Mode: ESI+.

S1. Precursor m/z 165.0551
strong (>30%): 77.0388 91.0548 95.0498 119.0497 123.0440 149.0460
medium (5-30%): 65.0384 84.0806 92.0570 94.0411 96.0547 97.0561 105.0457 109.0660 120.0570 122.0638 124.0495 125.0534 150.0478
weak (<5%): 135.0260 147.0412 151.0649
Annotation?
Ion formula C9H9O3+; adduct and structure open. Confidence 1.00. Retention time: 0.3 min.
Assigned peaks: 123.0440: C7H7O2+ (C2H2O lost); 120.0570: C8H8O+•; 119.0497: C8H7O+ (CH2O2 lost); 109.0660: C7H9O+ (C2O2 lost); 95.0498: C6H7O+ (C3H2O2 lost); 91.0548: C7H7+ (C2H2O3 lost); 77.0388: C6H5+ (C3H4O3 lost); 65.0384: C5H5+

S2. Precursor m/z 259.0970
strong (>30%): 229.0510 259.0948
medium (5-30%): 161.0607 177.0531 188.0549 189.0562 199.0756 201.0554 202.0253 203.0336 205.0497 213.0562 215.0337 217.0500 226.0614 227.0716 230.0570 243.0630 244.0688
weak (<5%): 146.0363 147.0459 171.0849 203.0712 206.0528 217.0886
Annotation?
Formula C15H14O4, ion [M+H]+. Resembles Xanthoxyletin (COc1c2c(cc3oc(=O)ccc13)OC(C)(C)C=C2) but not peak for peak; possibly an isomer. Belongs to Coumarins and derivatives. Retention time: 0.1 min.
Assigned peaks: 259.0948: C15H15O4+ (precursor); 229.0510: C13H9O4+ (C2H6 lost); 227.0716: C14H11O3+ (CH4O lost); 213.0562: C13H9O3+ (C2H6O lost); 203.0336: C11H7O4+ (C4H8 lost); 201.0554: C12H9O3+ (C3H6O lost); 199.0756: C13H11O2+ (C2H4O2 lost); 161.0607: C10H9O2+ (C5H6O2 lost)

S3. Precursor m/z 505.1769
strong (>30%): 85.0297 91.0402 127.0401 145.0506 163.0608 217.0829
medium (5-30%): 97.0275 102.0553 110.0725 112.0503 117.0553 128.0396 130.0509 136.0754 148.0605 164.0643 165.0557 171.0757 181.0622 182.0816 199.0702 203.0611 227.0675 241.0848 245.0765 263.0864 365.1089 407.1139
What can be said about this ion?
Ion formula C18H33O16+; adduct and structure open. Likely class: Organooxygen compounds. Confidence 1.00. Retention time: 0.3 min.
Possible structures for C18H32O16 [M+H]+ (probability): Melezitose, OCC1OC(OC2C(O)C(CO)OC2(CO)OC2OC(CO)C(O)C(O)C2O)C(O)C(O)C1O, p=0.14; something else, p=0.86
Assigned peaks: 165.0557: C9H9O3+; 163.0608: C6H11O5+; 145.0506: C6H9O4+; 127.0401: C6H7O3+; 117.0553: C5H9O3+; 91.0402: C3H7O3+; 85.0297: C4H5O2+

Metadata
Organism: Mus musculus
Instrument: maXis
Run details: material: feces; health: healthy; treatment: Salmonella infection; time: day 0; extract: 50% methanol; method: C18 reverse phase, positive ESI, Bruker maXis Impact; sex: male
Data set: SEED - Mouse Fecal Samples
